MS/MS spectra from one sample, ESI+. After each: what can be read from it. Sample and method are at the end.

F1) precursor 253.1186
103.0545;10 C8H7+
120.0804;100 C8H10N+
121.0836;6
136.0749;8 C8H10NO+
165.0535;4
195.1121;14
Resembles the [M+H]+ spectrum of Ala-phe (CC(N)C(=O)NC(Cc1ccccc1)C(=O)O, m/z 237.1234); the precursor differs by +O. So [M+H]+ of C12H16N2O4. The link is tentative. Elutes at 0.5 min.

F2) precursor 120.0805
77.0383;26 C6H5+
91.0538;43 C7H7+
92.0572;4
95.0490;40
102.0459;9
103.0539;100 C8H7+
104.0566;14
105.0444;87
106.0465;7
118.0640;8
120.0804;24 C8H10N+ (precursor)
The ion is C8H10N+. May be an in-source fragment. Elutes at 0.5 min.

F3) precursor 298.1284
103.0541;16 C8H7+
120.0801;62 C8H10N+
130.0657;30 C9H8N+
131.0569;32
132.0808;40 C9H10N+
140.0827;20
144.0811;28 C10H10N+
162.0937;14
174.0904;16 C11H12NO+
198.0883;15 C10H14O4+•
216.1028;20
234.1115;100 C13H16NO3+
235.1151;15
262.1085;49
Likely formula C14H19NO6 ([M+H]+, ion C14H20NO6+). Likely class: Carboxylic acids and derivatives. Elutes at 0.6 min.
Chance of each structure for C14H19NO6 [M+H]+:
O=C(O)C(Cc1ccccc1)NCC1(O)OCC(O)C1O: 0.28
O=CC(NC(Cc1ccccc1)C(=O)O)C(O)C(O)CO (in silico): 0.05
O=C(O)C(Cc1ccccc1)N=CC(O)C(O)C(O)CO (in silico): 0.03
something else: 0.64

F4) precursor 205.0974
115.0538;18 C9H7+
117.0589;13
118.0647;98 C8H8N+
119.0680;7
130.0644;20 C9H8N+ indolylmethyl (quinolinium)
132.0803;30 C9H10N+
142.0648;25 C10H8N+
143.0722;52 C10H9N+•
144.0802;49 C10H10N+
146.0598;100 C9H8NO+
147.0629;7
159.0915;17 C10H11N2+ tryptophan immonium
170.0600;17 C11H8NO+
188.0703;15 C11H10NO2+
C11H12N2O2, seen as [M+H]+. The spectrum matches Tryptophan, NC(Cc1c[nH]c2ccccc12)C(=O)O (MSI level 2). (Organoheterocyclic compounds > Indoles and derivatives). Elutes at 0.9 min.

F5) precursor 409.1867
144.0805;6 C10H10N+
146.0601;29 C9H8NO+
147.0655;5
159.0891;7
188.0704;100 C11H10NO2+
189.0750;9
205.0971;21 C11H13N2O2+
The ion is C22H25N4O4+. Likely class: Indoles and derivatives. Elutes at 1.0 min.
Chance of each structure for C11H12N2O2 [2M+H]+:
Tryptophan, NC(Cc1c[nH]c2ccccc12)C(=O)O: 0.30
something else: 0.70

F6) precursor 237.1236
120.0803;100 C8H10N+
121.0834;10
132.0813;19 C9H10N+
135.0796;5 C9H11O+
166.0865;6 C9H12NO2+
192.1022;9 C11H14NO2+
Likely formula C12H16N2O3 ([M+H]+, ion C12H17N2O3+). Likely class: Carboxylic acids and derivatives. Elutes at 1.0 min.

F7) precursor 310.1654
119.0488;5 C8H7O+
147.0437;10 C9H7O2+ coumaroyl acylium
175.0389;33
176.0420;5
207.0656;29 C11H11O4+
251.0916;100 C13H15O5+
252.0946;13
Level 2: Sinapine | C16H24NO5 | [M]+ | COc1cc(C=CC(=O)OCC[N+](C)(C)C)cc(OC)c1O. Class: Phenylpropanoids and polyketides > Cinnamic acids and derivatives. Elutes at 3.1 min.

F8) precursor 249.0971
68.9971;8 C3HO2+
87.0068;6 C3H3O3+
111.0071;34 C5H3O3+
115.0387;43 C5H7O3+
129.0176;38 C5H5O4+
133.0493;62 C5H9O4+
139.0025;44
157.0143;5
157.0497;100 C7H9O4+
158.0515;5
Likely formula C10H16O7 ([M+H]+, ion C10H17O7+). Likely class: Carboxylic acids and derivatives. Elutes at 3.6 min.
Chance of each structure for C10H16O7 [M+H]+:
5-ethoxy-3-ethoxycarbonyl-3-hydroxy-5-oxopentanoic acid, CCOC(=O)CC(O)(CC(=O)O)C(=O)OCC: 0.18
CCOC(=O)CC(O)(CC(=O)OCC)C(=O)O: 0.12
2-ethoxy-2-(2-ethoxy-2-oxoethyl)butanedioic acid, CCOC(=O)CC(CC(=O)O)(OCC)C(=O)O: 0.03
something else: 0.67

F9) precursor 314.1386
103.0538;11 C8H7+
117.0322;12
121.0642;58 C8H9O+
122.0686;4
145.0279;76 C9H5O2+
146.0313;7
149.0599;14 C9H9O2+
177.0547;100 C10H9O3+
178.0574;12
feruloyltyramine, C18H19NO4, [M+H]+, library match (level 2). SMILES c1c(C=CC(O)=NCCc2ccc(O)cc2)ccc(O)c1OC No standard was run, so an isomer is possible. Class: Phenols. Elutes at 4.2 min.

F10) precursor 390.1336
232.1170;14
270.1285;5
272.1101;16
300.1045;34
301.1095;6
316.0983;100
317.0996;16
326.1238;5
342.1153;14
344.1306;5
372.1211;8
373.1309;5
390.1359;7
No confident match or formula. Elutes at 4.8 min.

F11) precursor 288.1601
115.0538;11 C9H7+
131.0494;6 C9H7O+
135.0479;4
137.0595;38 C8H9O2+
143.0495;15 C10H7O+
160.0509;8
161.0570;9
171.0452;20
175.0737;13
188.0472;13 C11H8O3+•
201.0551;11 C12H9O3+
203.0705;100 C12H11O3+
204.0746;11
288.1594;9 C17H22NO3+ (precursor)
The ion is C17H22NO3+. Likely class: Phenols. Elutes at 5.3 min.

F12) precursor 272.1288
115.0539;25 C9H7+
135.0441;53 C8H7O2+
143.0489;31 C10H7O+
144.0510;4
159.0447;6 C10H7O2+
171.0442;25 C11H7O2+
173.0599;11 C11H9O2+
201.0550;100 C12H9O3+
202.0583;11
272.1284;15 C16H18NO3+ (precursor)
[M+H]+, C16H17NO3, O=C(C=CC=Cc1ccc2c(c1)OCO2)N1CCCC1, Piperyline [level 2] No standard was run, so an isomer is possible. (Organoheterocyclic compounds / Benzodioxoles). Elutes at 5.6 min.

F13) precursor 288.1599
135.0435;100 C8H7O2+ methylenedioxybenzyl or methoxybenzoyl
136.0481;8
138.0913;31 C8H12NO+
153.1149;5
288.1598;54 C17H22NO3+ (precursor)
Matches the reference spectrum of Piperanine. Formula C17H21NO3, ion [M+H]+, structure O=C(C=CCCc1ccc2c(c1)OCO2)N1CCCCC1. A positional isomer or stereoisomer could give the same spectrum. (Organoheterocyclic compounds / Benzodioxoles). Elutes at 5.9 min.

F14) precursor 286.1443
115.0540;19 C9H7+
135.0438;34 C8H7O2+
143.0491;24 C10H7O+
151.0991;4
159.0442;6 C10H7O2+
171.0444;21 C11H7O2+
173.0598;9 C11H9O2+
201.0549;100 C12H9O3+
202.0582;11
286.1442;15 C17H20NO3+ (precursor)
C17H19NO3, seen as [M+H]+. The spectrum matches Piperine, O=C(C=CC=Cc1ccc2c(c1)OCO2)N1CCCCC1 (MSI level 2). (Alkaloids and derivatives). Elutes at 6.0 min.

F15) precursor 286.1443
115.0540;22 C9H7+
135.0438;35 C8H7O2+
143.0489;27 C10H7O+
151.0990;5
159.0440;6 C10H7O2+
171.0441;23 C11H7O2+
173.0596;9 C11H9O2+
201.0547;100 C12H9O3+
202.0581;11
286.1440;13 C17H20NO3+ (precursor)
Piperine, C17H19NO3, [M+H]+, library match (level 2). SMILES O=C(C=CC=Cc1ccc2c(c1)OCO2)N1CCCCC1 No standard was run, so an isomer is possible. (Alkaloids and derivatives). Elutes at 6.0 min.

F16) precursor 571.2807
201.0549;23 C12H9O3+
286.1441;100 C17H20NO3+
287.1473;19
The ion is C34H39N2O6+. Likely class: Benzodioxoles. Elutes at 6.0 min.

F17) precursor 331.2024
115.0534;4 C9H7+
135.0445;19 C8H7O2+
143.0474;6
171.0442;8 C11H7O2+
173.0601;5 C11H9O2+
201.0549;100 C12H9O3+
202.0591;9
286.1440;62 C17H20NO3+
287.1464;9
Likely formula C19H26N2O3 ([M+H]+, ion C19H27N2O3+). Likely class: Benzodioxoles. Elutes at 6.1 min.

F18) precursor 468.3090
86.0962;5 C5H12N+
104.1068;21 C5H14NO+
124.9995;8 C2H6O4P+
184.0735;100 C5H15NO4P+
185.0759;5
285.2422;6 C17H33O3+
468.3089;13 C22H47NO7P+ (precursor)
LPC 14:0, C22H46NO7P, [M+H]+; lysophosphatidylcholine by its class-specific fragments. Elutes at 6.4 min.

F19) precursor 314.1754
103.0541;18 C8H7+
112.0754;8 C6H10NO+
131.0488;76 C9H7O+
132.0525;7
138.0911;18 C8H12NO+
141.0695;80 C11H9+
142.0735;10
161.0597;18 C10H9O2+
169.0647;100 C12H9O+
170.0675;13
197.0597;29 C13H9O2+
199.0753;24 C13H11O2+
227.0702;47 C14H11O3+
228.0738;8
The ion is C19H24NO3+. Likely class: Benzodioxoles. Elutes at 6.5 min.

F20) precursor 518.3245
104.1067;17 C5H14NO+
125.0003;7 C2H6O4P+
184.0737;100 C5H15NO4P+
185.0787;6
518.3221;17 C26H49NO7P+ (precursor)
Level 3: LPC 18:3 | C26H48NO7P | [M+H]+. The chain is known only by its carbons and double bonds. Elutes at 6.5 min.

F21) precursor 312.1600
103.0536;5 C8H7+
112.0756;7 C6H10NO+
131.0487;19 C9H7O+
138.0919;5 C8H12NO+
141.0697;79 C11H9+
142.0732;8
161.0594;5 C10H9O2+
169.0647;100 C12H9O+
170.0683;12
197.0600;24 C13H9O2+
199.0756;22 C13H11O2+
227.0706;46 C14H11O3+
228.0740;5
The ion is C19H22NO3+. Likely class: Benzodioxoles. Elutes at 6.5 min.

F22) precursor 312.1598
103.0537;6 C8H7+
112.0754;7 C6H10NO+
131.0486;18 C9H7O+
138.0902;5 C8H12NO+
141.0698;77 C11H9+
142.0729;8
161.0594;5 C10H9O2+
169.0649;100 C12H9O+
170.0667;10
197.0598;27 C13H9O2+
199.0753;21 C13H11O2+
227.0703;49 C14H11O3+
228.0741;7
The ion is C19H22NO3+. Likely class: Benzodioxoles. Elutes at 6.6 min.

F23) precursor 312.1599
103.0535;8 C8H7+
112.0749;6 C6H10NO+
131.0490;20 C9H7O+
141.0699;88 C11H9+
142.0731;10
161.0606;5
169.0649;100 C12H9O+
170.0681;12
197.0599;26 C13H9O2+
198.0645;4
199.0755;22 C13H11O2+
227.0701;37 C14H11O3+
228.0731;5
The ion is C19H22NO3+. Likely class: Benzodioxoles. Elutes at 6.6 min.

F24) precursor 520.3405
104.1068;21 C5H14NO+
124.9995;7 C2H6O4P+
184.0736;100 C5H15NO4P+
185.0768;7
520.3401;17 C26H51NO7P+ (precursor)
Lipid: LPC 18:2 (C26H50NO7P, [M+H]+). Elutes at 6.8 min.

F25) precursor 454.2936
282.2791;13 C18H36NO+
313.2744;100 C19H37O3+
314.2782;22
Level 3: LPE 16:0 | C21H44NO7P | [M+H]+. Branching and the place of the chain on the backbone are not determined. Elutes at 7.0 min.

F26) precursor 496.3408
104.1068;20 C5H14NO+
124.9995;7 C2H6O4P+
184.0735;100 C5H15NO4P+
185.0764;6
313.2742;5 C19H37O3+
478.3295;5 C24H49NO6P+
496.3405;22 C24H51NO7P+ (precursor)
[M+H]+ of LPC 16:0, C24H50NO7P (rule-based lipid annotation). Elutes at 7.0 min.

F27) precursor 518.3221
104.1065;29 C5H14NO+
146.9818;17 C2H5NaO4P+
184.0741;26
313.2749;20
314.2785;6
459.2494;100 C21H41NaO7P+
460.2532;25
518.3210;16 C24H50NNaO7P+ (precursor)
Level 3: C24H50NO7P | [M+Na]+ | LPC 16:0 or isomer. Compound class: lysophosphatidylcholine. Elutes at 7.0 min.

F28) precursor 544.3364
86.0968;7 C5H12N+
104.1061;9 C5H14NO+
125.0000;7
146.9820;29 C2H5NaO4P+
184.0731;100
185.0789;6
339.2918;31 C24H37N+•
340.2943;11
485.2648;29 C23H43NaO7P+
486.2682;9
544.3395;21 C26H52NNaO7P+ (precursor)
The ion is C26H52NNaO7P+. Likely class: Glycerophospholipids. Elutes at 7.1 min.

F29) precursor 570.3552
86.0959;5 C5H12N+
104.1066;20 C5H14NO+
124.9994;5 C2H6O4P+
184.0730;100 C5H15NO4P+
185.0785;6
552.3508;5
570.3565;24 C30H53NO7P+ (precursor)
lysophosphatidylcholine; LPC 22:5; C30H52NO7P; [M+H]+. The chain is known only by its carbons and double bonds. Elutes at 7.1 min.

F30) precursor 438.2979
155.0112;7
266.2840;100 C18H36N+
267.2866;26
284.2953;24 C18H38NO+
364.2606;8 C18H39NO4P+
420.2920;5
438.2964;11 C21H45NO6P+ (precursor)
Tentative: LPE O-16:1 (C21H44NO6P, [M+H]+). The chain is known only by its carbons and double bonds. Belongs to ether lysophosphatidylethanolamine. Elutes at 7.2 min.

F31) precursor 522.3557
104.1078;11 C5H14NO+
124.9998;5 C2H6O4P+
184.0731;100 C5H15NO4P+
185.0755;6
504.3444;4 C26H51NO6P+
522.3553;10 C26H53NO7P+ (precursor)
LPC 18:1, C26H52NO7P, [M+H]+; lysophosphatidylcholine by its class-specific fragments. Elutes at 7.2 min.

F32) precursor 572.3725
104.1067;18 C5H14NO+
124.9997;5 C2H6O4P+
184.0740;100 C5H15NO4P+
185.0805;6 C9H13O4+
572.3699;27 C30H55NO7P+ (precursor)
Level 3: LPC 22:4 | C30H54NO7P | [M+H]+. The chain is known only by its carbons and double bonds. Elutes at 7.3 min.

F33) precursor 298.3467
158.1908;10 C10H24N+
186.2209;13 C12H28N+
187.2234;4
298.3478;100 C20H44N+ (precursor)
The ion is C20H44N+. Likely class: Organonitrogen compounds. Elutes at 7.4 min.

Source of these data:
Source given for the study: food metagenome
Acquired on: maXis
Study design: Untargeted metabolomics of a plate of diverse complex foods from the Global FoodOmics project, extracted with ethanol. The runs cover many different foods with no controlled comparison, plus solvent blanks and a standard mix.
Preparation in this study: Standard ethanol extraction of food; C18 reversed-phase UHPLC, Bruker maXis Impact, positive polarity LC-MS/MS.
Extract: ethanol
Method: C18 RP-UHPLC, maXis Impact, positive LC-MS/MS
Material: Cashew_nuts_roasted_without_salt
Title: GFOP - Food - Plate13 complex
